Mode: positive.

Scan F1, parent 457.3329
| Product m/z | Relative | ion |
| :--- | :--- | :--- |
| 119.0864 | 10 | C9H11+ |
| 121.1018 | 5 | C9H13+ |
| 133.1018 | 5 | C10H13+ |
| 135.1182 | 11 | C10H15+ |
| 147.1176 | 6 | C11H15+ |
| 163.1493 | 5 | C12H19+ |
| 175.1485 | 5 | C13H19+ |
| 189.1644 | 31 | C14H21+ |
| 190.1669 | 5 |  |
| 191.1807 | 11 | C14H23+ |
| 201.1644 | 9 | C15H21+ |
| 203.1800 | 5 | C15H23+ |
| 207.1755 | 45 | C14H23O+ |
| 208.1786 | 5 |  |
| 213.1291 | 6 | C15H17O+ |
| 217.1231 | 100 | C14H17O2+ |
| 218.1271 | 13 |  |
| 219.1762 | 6 | C15H23O+ |
| 231.1385 | 10 | C15H19O2+ |
| 249.1478 | 6 |  |
| 421.3114 | 11 | C29H41O2+ (loss of 2 H2O) |
| 439.3223 | 15 | C29H43O3+ (loss of H2O) |
Composition C29H45O4+; not identified further. Elutes at 6.3 min.

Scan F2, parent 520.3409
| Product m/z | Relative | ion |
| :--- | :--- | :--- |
| 86.0978 | 4 | C5H12N+ |
| 104.1085 | 24 | C5H14NO+ |
| 105.1136 | 2 |  |
| 124.9997 | 6 | C2H6O4P+ |
| 184.0752 | 100 | C5H15NO4P+ |
| 185.0790 | 7 |  |
| 258.1091 | 3 |  |
| 337.2790 | 5 |  |
| 481.3319 | 3 |  |
| 502.3292 | 5 |  |
| 503.3347 | 2 |  |
| 520.3409 | 26 | C26H51NO7P+ precursor |
Lipid: LPC 18:2 (C26H50NO7P, [M+H]+). Elutes at 6.8 min.

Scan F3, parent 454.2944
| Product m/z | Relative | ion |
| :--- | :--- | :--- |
| 93.0735 | 5 |  |
| 121.1027 | 6 | C9H13+ |
| 133.1022 | 8 | C10H13+ |
| 147.1157 | 6 |  |
| 155.0093 | 5 |  |
| 173.1334 | 7 | C13H17+ |
| 175.1131 | 4 | C12H15O+ |
| 189.1665 | 7 |  |
| 199.1510 | 7 |  |
| 201.1269 | 4 |  |
| 202.1661 | 5 |  |
| 203.1813 | 7 | C15H23+ |
| 207.1755 | 8 | C14H23O+ |
| 219.1396 | 7 | C14H19O2+ |
| 241.1968 | 5 | C18H25+ |
| 282.2810 | 13 | C18H36NO+ (loss of C3H9O6P) |
| 313.2747 | 100 | C19H37O3+ (loss of C2H8NO4P) |
| 314.2772 | 24 |  |
| 315.2781 | 5 |  |
| 411.3285 | 5 |  |
| 439.3162 | 5 |  |
| 451.2864 | 5 |  |
Level 3: LPE 16:0 | C21H44NO7P | [M+H]+. Branching and the place of the chain on the backbone are not determined. Elutes at 7.0 min.

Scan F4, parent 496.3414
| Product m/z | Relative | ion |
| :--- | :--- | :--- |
| 86.0988 | 3 |  |
| 104.1079 | 20 | C5H14NO+ |
| 125.0003 | 6 | C2H6O4P+ |
| 184.0747 | 100 | C5H15NO4P+ |
| 185.0783 | 8 |  |
| 258.1098 | 3 |  |
| 313.2769 | 5 | C19H37O3+ (loss of C5H14NO4P) |
| 478.3330 | 4 | C24H49NO6P+ (loss of H2O) |
| 496.3424 | 22 | C24H51NO7P+ precursor |
Fragments are those of a lysophosphatidylcholine. Mass fits LPC 16:0, C24H50NO7P, as [M+H]+. Elutes at 7.0 min.

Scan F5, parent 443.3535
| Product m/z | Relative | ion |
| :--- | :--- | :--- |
| 121.1024 | 14 | C9H13+ |
| 135.1183 | 27 | C10H15+ |
| 149.1332 | 20 | C11H17+ |
| 163.1494 | 18 | C12H19+ |
| 175.1490 | 22 | C13H19+ |
| 177.1654 | 15 | C13H21+ |
| 189.1650 | 24 | C14H21+ |
| 201.1633 | 14 |  |
| 203.1817 | 13 | C15H23+ |
| 205.1596 | 17 | C14H21O+ |
| 215.1822 | 13 |  |
| 219.1754 | 15 | C15H23O+ |
| 259.2061 | 33 | C18H27O+ (loss of C11H20O2) |
| 377.3219 | 28 | C28H41+ (loss of CH6O3) |
| 378.3249 | 11 |  |
| 395.3333 | 81 | C28H43O+ (loss of CH4O2) |
| 396.3367 | 22 |  |
| 407.3317 | 11 | C29H43O+ (loss of 2 H2O) |
| 413.3441 | 38 | C28H45O2+ (loss of CH2O) |
| 423.3293 | 18 |  |
| 425.3427 | 19 | C29H45O2+ (loss of H2O) |
| 443.3534 | 100 | C29H47O3+ precursor |
Composition C29H47O3+; not identified further. Elutes at 7.1 min.

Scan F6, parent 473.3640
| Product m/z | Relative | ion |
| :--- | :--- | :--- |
| 135.1177 | 16 | C10H15+ |
| 147.1178 | 11 | C11H15+ |
| 149.1339 | 12 | C11H17+ |
| 163.1499 | 17 | C12H19+ |
| 175.1505 | 14 |  |
| 177.1653 | 13 | C13H21+ |
| 187.1491 | 15 | C14H19+ |
| 189.1655 | 31 | C14H21+ |
| 201.1642 | 9 | C15H21+ |
| 205.1596 | 100 | C14H21O+ |
| 206.1637 | 17 |  |
| 207.1749 | 73 | C14H23O+ |
| 208.1781 | 8 |  |
| 215.1808 | 10 | C16H23+ |
| 219.1749 | 18 | C15H23O+ |
| 255.2112 | 9 | C19H27+ |
| 391.3332 | 8 |  |
| 409.3472 | 36 | C29H45O+ (loss of CH2O2 + H2O) |
| 410.3524 | 13 |  |
| 427.3586 | 86 | C29H47O2+ (loss of CH2O2) |
| 428.3641 | 31 |  |
| 471.3507 | 12 |  |
Likely formula C30H48O4 ([M+H]+, ion C30H49O4+). Likely class: Prenol lipids. Elutes at 7.2 min.
Ranked candidates for C30H48O4 [M+H]+: Hederagenin, CC1(C)CCC2(C(=O)O)CCC3(C)C(=CCC4C5(C)CCC(O)C(C)(CO)C5CCC43C)C2C1 0.14 | Maslinic acid, CC1(C)CCC2(C(=O)O)CCC3(C)C(=CCC4C5(C)CC(O)C(O)C(C)(C)C5CCC43C)C2C1 0.09 | Corosolic acid, CC1CCC2(C(=O)O)CCC3(C)C(=CCC4C5(C)CC(O)C(O)C(C)(C)C5CCC43C)C2C1C 0.05 | 24-hydroxyursolic acid, CC1CCC2(C(=O)O)CCC3(C)C(=CCC4C5(C)CCC(O)C(C)(CO)C5CCC43C)C2C1C 0.03 | other 0.69

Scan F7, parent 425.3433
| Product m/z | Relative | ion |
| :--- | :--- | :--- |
| 119.0856 | 6 | C9H11+ |
| 135.1179 | 9 | C10H15+ |
| 145.0991 | 4 |  |
| 147.1181 | 6 | C11H15+ |
| 149.1328 | 5 | C11H17+ |
| 159.1180 | 4 | C12H15+ |
| 161.1337 | 6 | C12H17+ |
| 163.1487 | 4 | C12H19+ |
| 173.1316 | 5 |  |
| 175.1457 | 7 |  |
| 185.1332 | 14 | C14H17+ |
| 187.1488 | 4 | C14H19+ |
| 189.1646 | 17 | C14H21+ |
| 199.1474 | 5 |  |
| 201.1259 | 4 |  |
| 201.1642 | 4 | C15H21+ |
| 203.1440 | 55 | C14H19O+ |
| 204.1463 | 6 |  |
| 205.1589 | 5 | C14H21O+ |
| 207.1746 | 15 | C14H23O+ |
| 208.1791 | 4 |  |
| 425.3424 | 100 | C29H45O2+ precursor |
Composition C29H45O2+; not identified further. Elutes at 7.3 min.

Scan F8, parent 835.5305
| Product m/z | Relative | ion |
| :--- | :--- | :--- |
| 109.0994 | 2 |  |
| 239.2394 | 5 | C16H31O+ |
| 245.2256 | 2 |  |
| 263.2412 | 5 |  |
| 313.2763 | 6 | C19H37O3+ |
| 337.2731 | 4 |  |
| 575.5053 | 100 | C37H67O4+ |
| 576.5087 | 47 |  |
| 577.5096 | 10 |  |
Likely formula C43H79O13P ([M+H]+, ion C43H80O13P+). Likely class: Glycerophospholipids. Elutes at 7.5 min.

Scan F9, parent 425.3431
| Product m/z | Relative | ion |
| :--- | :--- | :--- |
| 107.0867 | 4 | C8H11+ |
| 119.0878 | 3 |  |
| 121.1022 | 6 | C9H13+ |
| 133.1022 | 3 | C10H13+ |
| 135.1178 | 8 | C10H15+ |
| 147.1172 | 4 | C11H15+ |
| 149.1336 | 3 | C11H17+ |
| 163.1499 | 4 | C12H19+ |
| 175.1489 | 5 | C13H19+ |
| 189.1640 | 4 | C14H21+ |
| 191.1801 | 4 | C14H23+ |
| 203.1441 | 12 | C14H19O+ |
| 203.1799 | 5 | C15H23+ |
| 204.1464 | 3 |  |
| 205.1600 | 8 | C14H21O+ |
| 217.1602 | 16 | C15H21O+ |
| 245.1911 | 6 | C17H25O+ (loss of C12H20O) |
| 273.2213 | 3 |  |
| 285.2217 | 5 | C20H29O+ (loss of C9H16O) |
| 407.3331 | 17 | C29H43O+ (loss of H2O) |
| 408.3367 | 6 |  |
| 425.3430 | 100 | C29H45O2+ precursor |
Likely formula C29H44O2 ([M+H]+, ion C29H45O2+). Elutes at 7.6 min.

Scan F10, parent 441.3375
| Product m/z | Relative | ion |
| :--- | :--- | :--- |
| 98.9863 | 19 |  |
| 119.0858 | 10 | C9H11+ |
| 127.0168 | 11 |  |
| 135.1176 | 15 | C10H15+ |
| 149.1359 | 13 |  |
| 155.0124 | 17 |  |
| 163.1506 | 13 |  |
| 183.0422 | 10 |  |
| 189.1669 | 55 |  |
| 191.1436 | 14 | C13H19O+ |
| 201.1293 | 18 | C14H17O+ |
| 207.1762 | 100 | C14H23O+ |
| 208.1789 | 21 |  |
| 215.1430 | 70 |  |
| 217.1560 | 12 |  |
| 219.1386 | 65 | C14H19O2+ |
| 220.1420 | 14 |  |
| 233.1554 | 31 | C15H21O2+ |
| 313.2745 | 37 | C19H37O3+ (loss of C10H8) |
| 423.3280 | 44 | C29H43O2+ (loss of H2O) |
| 424.3248 | 12 |  |
| 441.3388 | 58 | C29H45O3+ precursor |
Composition C29H45O3+; not identified further. Elutes at 7.9 min.
Ranked candidates for C29H44O3 [M+H]+: Pfaffic acid, CC12CCC3(C(=O)O)C(C1)C1=CCC4C5(C)CCC(O)C(C)(C)C5CCC4(C)C1(C)CC23 0.13 | CC12CC(C(=O)O)C3C(C1)C1=CCC4C5(C)CCC(O)C(C)(C)C5CCC4(C)C1(C)CC32 0.07 | other 0.80

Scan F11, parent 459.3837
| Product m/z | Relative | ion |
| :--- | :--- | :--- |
| 109.1034 | 12 |  |
| 133.1023 | 11 | C10H13+ |
| 135.1172 | 21 | C10H15+ |
| 147.1197 | 14 |  |
| 149.1344 | 21 |  |
| 163.1500 | 24 | C12H19+ |
| 175.1489 | 17 | C13H19+ |
| 177.1631 | 13 |  |
| 187.1495 | 11 | C14H19+ |
| 189.1640 | 44 | C14H21+ |
| 201.1645 | 17 | C15H21+ |
| 203.1790 | 15 |  |
| 207.1758 | 60 | C14H23O+ |
| 208.1789 | 15 |  |
| 215.1775 | 19 |  |
| 219.1756 | 100 | C15H23O+ |
| 283.2414 | 11 |  |
| 423.3628 | 38 | C30H47O+ (loss of 2 H2O) |
| 424.3662 | 12 |  |
| 441.3751 | 81 | C30H49O2+ (loss of H2O) |
| 442.3778 | 37 |  |
| 459.3839 | 19 | C30H51O3+ precursor |
Composition C30H51O3+; not identified further. Likely class: Prenol lipids. Elutes at 7.9 min.

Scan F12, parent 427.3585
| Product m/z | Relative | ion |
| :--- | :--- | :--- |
| 107.0862 | 18 | C8H11+ |
| 109.1021 | 14 | C8H13+ |
| 119.0858 | 17 | C9H11+ |
| 121.1016 | 17 | C9H13+ |
| 135.1172 | 29 | C10H15+ |
| 147.1175 | 23 | C11H15+ |
| 149.1329 | 24 | C11H17+ |
| 161.1329 | 15 | C12H17+ |
| 163.1496 | 32 | C12H19+ |
| 177.1646 | 24 | C13H21+ |
| 187.1496 | 23 | C14H19+ |
| 189.1650 | 59 | C14H21+ |
| 201.1634 | 20 |  |
| 205.1595 | 100 | C14H21O+ |
| 206.1636 | 15 |  |
| 207.1757 | 68 | C14H23O+ |
| 215.1798 | 15 | C16H23+ |
| 219.1757 | 14 | C15H23O+ |
| 255.2107 | 25 |  |
| 269.2298 | 14 |  |
| 409.3475 | 44 | C29H45O+ (loss of H2O) |
| 427.3581 | 38 | C29H47O2+ precursor |
Composition C29H47O2+; not identified further. Elutes at 7.9 min.

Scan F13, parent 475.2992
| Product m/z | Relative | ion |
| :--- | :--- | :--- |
| 121.1036 | 2 |  |
| 175.0212 | 2 |  |
| 191.1779 | 3 |  |
| 203.1772 | 2 |  |
| 250.9930 | 2 |  |
| 251.0481 | 75 | C12H12O4P+ |
| 252.0518 | 10 |  |
| 307.1110 | 95 | C16H20O4P+ (loss of C12H24) |
| 308.1121 | 19 |  |
| 363.1731 | 100 | C20H28O4P+ (loss of C8H16) |
| 364.1758 | 30 |  |
| 365.1805 | 4 |  |
| 419.2382 | 9 | C24H36O4P+ (loss of C4H8) |
| 420.2385 | 3 |  |
Likely formula C28H43O4P ([M+H]+, ion C28H44O4P+). Likely class: Organic phosphoric acids and derivatives. Elutes at 8.4 min.
Ranked candidates for C28H43O4P [M+H]+: bis(2,4-ditert-butylphenyl) hydrogen phosphate, CC(C)(C)c1ccc(OP(=O)(O)Oc2ccc(C(C)(C)C)cc2C(C)(C)C)c(C(C)(C)C)c1 0.30 | bis(2,6-ditert-butylphenyl) hydrogen phosphate, CC(C)(C)c1cccc(C(C)(C)C)c1OP(=O)(O)Oc1c(C(C)(C)C)cccc1C(C)(C)C 0.07 | CC(C)(C)CC(C)(C)c1ccc(OP(=O)(O)Oc2ccc(C(C)(C)CC(C)(C)C)cc2)cc1 0.04 | bis(3,5-ditert-butylphenyl) hydrogen phosphate, CC(C)(C)c1cc(OP(=O)(O)Oc2cc(C(C)(C)C)cc(C(C)(C)C)c2)cc(C(C)(C)C)c1 0.03 | other 0.56

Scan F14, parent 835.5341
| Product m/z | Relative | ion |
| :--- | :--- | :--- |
| 109.1022 | 2 |  |
| 123.1199 | 2 |  |
| 239.2390 | 6 | C16H31O+ |
| 263.2398 | 5 | C18H31O+ |
| 313.2740 | 3 |  |
| 575.5052 | 100 | C37H67O4+ |
| 576.5078 | 40 |  |
| 577.5125 | 11 |  |
Likely formula C43H79O13P ([M+H]+, ion C43H80O13P+). Likely class: Glycerophospholipids. Elutes at 8.4 min.

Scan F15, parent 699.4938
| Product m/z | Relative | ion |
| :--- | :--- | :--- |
| 81.0703 | 6 | C6H9+ |
| 109.0984 | 6 |  |
| 135.1183 | 7 | C10H15+ |
| 161.1307 | 7 |  |
| 239.2352 | 11 |  |
| 261.2221 | 11 | C18H29O+ |
| 263.2422 | 7 |  |
| 313.2766 | 8 | C19H37O3+ |
| 314.2788 | 5 |  |
| 335.2632 | 7 |  |
| 573.4905 | 100 | C37H65O4+ (loss of C2H7O4P) |
| 574.4916 | 34 |  |
| 575.5113 | 10 |  |
| 576.5098 | 7 |  |
| 598.4910 | 5 |  |
| 599.5026 | 9 |  |
| 600.4993 | 6 |  |
| 601.5219 | 5 | C39H69O4+ (loss of H3PO4) |
Likely formula C39H71O8P ([M+H]+, ion C39H72O8P+). Likely class: Glycerophospholipids. Elutes at 8.7 min.
Ranked candidates for C39H71O8P [M+H]+: CCC=CCC=CCC=CCCCCCCCC(=O)OC(COC(=O)CCCCCCCCCCCCCCC)COP(=O)(O)OCC 0.30 | CCC=CCC=CCC=CCCCCCCCC(=O)OCC(COP(=O)(O)OCC)OC(=O)CCCCCCCCCCCCCCC (in silico) 0.04 | other 0.66

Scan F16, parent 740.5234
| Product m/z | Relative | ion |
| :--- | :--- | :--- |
| 109.1021 | 5 | C8H13+ |
| 123.1146 | 4 |  |
| 184.0743 | 55 | C5H15NO4P+ |
| 185.0736 | 5 |  |
| 263.2381 | 8 | C18H31O+ |
| 304.2704 | 3 |  |
| 306.2802 | 13 | C20H36NO+ |
| 337.2763 | 12 | C21H37O3+ |
| 597.4832 | 6 |  |
| 599.3608 | 4 |  |
| 599.5050 | 100 | C39H67O4+ (loss of C2H8NO4P) |
| 600.5085 | 46 |  |
| 601.5182 | 10 |  |
| 603.5397 | 4 | C39H71O4+ (loss of C2H4NO4P) |
| 643.4501 | 4 | C39H64O5P+ (loss of C2H11NO3) |
| 647.4948 | 8 |  |
| 738.4300 | 4 |  |
Composition C41H75NO8P+; not identified further. Elutes at 8.7 min.

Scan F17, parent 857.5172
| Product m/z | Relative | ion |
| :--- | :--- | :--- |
| 203.0517 | 3 |  |
| 283.0199 | 100 | C6H13NaO9P+ |
| 284.0232 | 8 |  |
| 301.0316 | 2 |  |
| 575.5078 | 16 | C37H67O4+ |
| 576.5073 | 9 |  |
| 577.5161 | 3 |  |
| 597.4897 | 5 |  |
| 598.4875 | 3 |  |
| 601.5221 | 4 |  |
| 857.5161 | 26 | C43H79NaO13P+ precursor |
Likely formula C43H79O13P ([M+Na]+, ion C43H79NaO13P+). Likely class: Glycerophospholipids. Elutes at 9.0 min.

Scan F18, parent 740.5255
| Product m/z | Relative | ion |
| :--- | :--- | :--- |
| 120.9682 | 15 | C2H2O4P+ |
| 164.0088 | 20 |  |
| 184.0752 | 42 | C5H15NO4P+ |
| 245.2236 | 5 |  |
| 263.2415 | 7 |  |
| 306.2788 | 12 |  |
| 337.2776 | 9 |  |
| 338.2843 | 4 |  |
| 433.2373 | 5 | C21H38O7P+ |
| 575.5021 | 11 |  |
| 576.5054 | 8 |  |
| 597.4894 | 26 |  |
| 598.4899 | 13 |  |
| 599.5053 | 100 | C39H67O4+ (loss of C2H8NO4P) |
| 600.5084 | 46 |  |
| 601.5084 | 10 |  |
| 603.5352 | 17 | C39H71O4+ (loss of C2H4NO4P) |
| 645.4765 | 11 |  |
| 695.4655 | 14 | C39H68O8P+ (loss of C2H7N) |
| 696.4557 | 7 |  |
| 697.4606 | 5 |  |
| 738.5062 | 31 |  |
Composition C41H75NO8P+; not identified further. Likely class: Glycerophospholipids. Elutes at 9.0 min.

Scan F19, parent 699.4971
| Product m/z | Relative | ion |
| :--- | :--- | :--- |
| 93.0683 | 4 |  |
| 95.0874 | 7 |  |
| 109.1052 | 4 |  |
| 121.1014 | 4 |  |
| 123.1190 | 4 |  |
| 135.1156 | 4 |  |
| 175.1514 | 3 |  |
| 183.0430 | 9 | C5H12O5P+ |
| 239.2399 | 11 |  |
| 261.2230 | 6 | C18H29O+ |
| 262.2269 | 5 |  |
| 313.2815 | 8 |  |
| 317.2538 | 5 |  |
| 335.2587 | 3 |  |
| 336.2579 | 4 |  |
| 573.4902 | 100 | C37H65O4+ (loss of C2H7O4P) |
| 574.4937 | 44 |  |
| 575.4977 | 8 |  |
| 585.4544 | 5 |  |
| 599.5072 | 7 | C39H67O4+ (loss of H5O4P) |
| 600.5112 | 4 |  |
| 601.5195 | 7 | C39H69O4+ (loss of H3PO4) |
Likely formula C39H71O8P ([M+H]+, ion C39H72O8P+). Likely class: Glycerophospholipids. Elutes at 9.1 min.
Ranked candidates for C39H71O8P [M+H]+: CCC=CCC=CCC=CCCCCCCCC(=O)OC(COC(=O)CCCCCCCCCCCCCCC)COP(=O)(O)OCC 0.30 | CCC=CCC=CCC=CCCCCCCCC(=O)OCC(COP(=O)(O)OCC)OC(=O)CCCCCCCCCCCCCCC (in silico) 0.04 | other 0.66

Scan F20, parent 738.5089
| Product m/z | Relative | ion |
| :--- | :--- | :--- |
| 109.1022 | 10 | C8H13+ |
| 120.9671 | 41 |  |
| 164.0085 | 71 | C2H8NNaO4P+ |
| 184.0747 | 28 |  |
| 263.2375 | 15 | C18H31O+ |
| 306.2835 | 7 |  |
| 433.2292 | 5 |  |
| 439.2262 | 12 | C21H37NaO6P+ |
| 575.5081 | 49 | C37H67O4+ (loss of C2H7NNaO4P) |
| 576.5081 | 25 |  |
| 597.4893 | 62 |  |
| 598.4958 | 16 | C33H70NNaO4P+ (loss of C6H4O4) |
| 599.5052 | 100 | C37H68NaO4+ (loss of C2H6NO4P) |
| 600.5091 | 43 |  |
| 601.5152 | 12 |  |
| 641.4372 | 6 |  |
| 643.4508 | 6 |  |
| 695.4622 | 32 |  |
| 696.4653 | 15 |  |
| 735.5173 | 9 |  |
| 738.5054 | 56 | C39H74NNaO8P+ precursor |
Composition C39H74NNaO8P+; not identified further. Likely class: Glycerophospholipids. Elutes at 9.1 min.

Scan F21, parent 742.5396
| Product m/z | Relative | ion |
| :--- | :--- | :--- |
| 109.1032 | 5 |  |
| 121.1024 | 4 | C9H13+ |
| 135.1166 | 5 | C10H15+ |
| 148.9996 | 7 |  |
| 164.0103 | 13 |  |
| 184.0733 | 14 | C9H12O4+• |
| 263.2393 | 10 | C18H31O+ |
| 265.2535 | 7 | C18H33O+ |
| 306.2803 | 9 | C20H36NO+ |
| 337.2734 | 7 |  |
| 576.5225 | 5 |  |
| 597.4892 | 7 |  |
| 598.4937 | 13 |  |
| 599.5046 | 60 | C39H67O4+ (loss of C2H10NO4P) |
| 600.5089 | 22 |  |
| 601.5193 | 100 | C39H69O4+ (loss of C2H8NO4P) |
| 602.5251 | 48 |  |
| 603.5367 | 23 | C39H71O4+ (loss of C2H6NO4P) |
| 604.5421 | 6 |  |
| 621.4849 | 7 |  |
| 739.5056 | 9 |  |
| 740.5118 | 5 |  |
Composition C41H77NO8P+; not identified further. Likely class: Glycerophospholipids. Elutes at 9.3 min.

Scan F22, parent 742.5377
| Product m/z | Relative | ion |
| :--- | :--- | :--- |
| 95.0877 | 5 |  |
| 121.1031 | 4 |  |
| 123.1178 | 5 | C9H15+ |
| 148.9974 | 12 |  |
| 184.0742 | 100 | C5H15NO4P+ |
| 185.0784 | 6 |  |
| 263.2330 | 4 |  |
| 304.2651 | 5 | C20H34NO+ |
| 306.2804 | 81 | C20H36NO+ |
| 307.2836 | 19 |  |
| 308.2918 | 4 |  |
| 337.2759 | 8 | C21H37O3+ |
| 575.5071 | 8 | C37H67O4+ (loss of C4H10NO4P) |
| 576.5064 | 3 |  |
| 598.4886 | 4 |  |
| 599.5045 | 26 | C39H67O4+ (loss of C2H10NO4P) |
| 600.5096 | 9 |  |
| 601.5198 | 95 | C39H69O4+ (loss of C2H8NO4P) |
| 602.5232 | 40 |  |
| 603.5310 | 19 |  |
| 604.5426 | 5 |  |
| 621.4867 | 5 | C34H70O7P+ (loss of C7H7NO) |
Composition C41H77NO8P+; not identified further. Likely class: Glycerophospholipids. Elutes at 9.8 min.

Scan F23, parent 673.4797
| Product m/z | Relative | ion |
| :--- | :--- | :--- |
| 95.0867 | 7 | C7H11+ |
| 107.0867 | 6 | C8H11+ |
| 135.1170 | 4 | C10H15+ |
| 137.1338 | 6 | C10H17+ |
| 149.1332 | 5 | C11H17+ |
| 155.0091 | 5 |  |
| 239.2377 | 7 | C16H31O+ |
| 261.2276 | 4 |  |
| 263.2397 | 7 | C18H31O+ |
| 264.2442 | 5 |  |
| 313.2778 | 8 |  |
| 337.2781 | 4 |  |
| 393.2429 | 4 | C19H38O6P+ |
| 573.4957 | 10 |  |
| 574.4997 | 4 |  |
| 575.5042 | 100 | C37H67O4+ (loss of H3PO4) |
| 576.5125 | 37 | C37H68O4+• |
| 577.5112 | 8 |  |
| 669.9342 | 23 |  |
| 670.4371 | 21 |  |
| 670.9457 | 4 |  |
Likely formula C37H69O8P ([M+H]+, ion C37H70O8P+). Likely class: Glycerophospholipids. Elutes at 9.9 min.

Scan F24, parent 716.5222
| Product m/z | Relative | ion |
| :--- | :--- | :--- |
| 81.0704 | 5 | C6H9+ |
| 121.0999 | 3 |  |
| 123.1186 | 4 |  |
| 135.1182 | 5 | C10H15+ |
| 148.9975 | 14 |  |
| 203.0530 | 3 |  |
| 239.2392 | 5 | C16H31O+ |
| 261.2217 | 5 | C18H29O+ |
| 263.2399 | 10 |  |
| 306.2855 | 4 |  |
| 313.2747 | 6 | C19H37O3+ |
| 337.2784 | 5 |  |
| 573.4886 | 21 | C37H65O4+ (loss of C2H10NO4P) |
| 574.4937 | 8 |  |
| 575.5042 | 100 | C37H67O4+ (loss of C2H8NO4P) |
| 576.5081 | 42 |  |
| 577.5167 | 8 |  |
| 595.4714 | 12 | C32H68O7P+ (loss of C7H7NO) |
| 599.4954 | 8 |  |
| 600.5104 | 3 |  |
| 621.4911 | 9 |  |
| 622.4869 | 3 |  |
phosphatidylethanolamine; PE 34:2; C39H74NO8P; [M+H]+. Elutes at 10.2 min.

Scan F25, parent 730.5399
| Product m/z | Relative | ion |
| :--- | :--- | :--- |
| 93.0709 | 3 |  |
| 95.0877 | 3 |  |
| 109.1036 | 4 |  |
| 137.1318 | 4 |  |
| 147.1205 | 3 |  |
| 183.0412 | 3 |  |
| 184.0757 | 5 |  |
| 263.2397 | 5 | C18H31O+ |
| 264.2418 | 4 |  |
| 306.2804 | 6 | C20H36NO+ |
| 327.2898 | 3 |  |
| 337.2781 | 6 |  |
| 575.5093 | 6 | C37H67O4+ (loss of C3H10NO4P) |
| 589.5205 | 100 | C38H69O4+ (loss of C2H8NO4P) |
| 590.5219 | 40 |  |
| 591.5307 | 8 |  |
| 600.4982 | 5 |  |
| 601.5129 | 16 |  |
| 602.5189 | 5 |  |
| 727.4731 | 16 |  |
| 727.9782 | 16 |  |
| 728.4808 | 8 |  |
Level 3: PE 35:2 | C40H76NO8P | [M+H]+. Elutes at 10.2 min.

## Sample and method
Organism listed for the study: Homo sapiens
Instrument: maXis II
Study design: A demonstration dataset of food samples (meats, citrus, legumes, lettuces) plus NIST reference samples, analysed by LC-MS for foodomics. The runs cover different foods and no treatment design.
Run details: food description: Orange fruit; material: orange
Title: Foodomics - Workshop Dataset
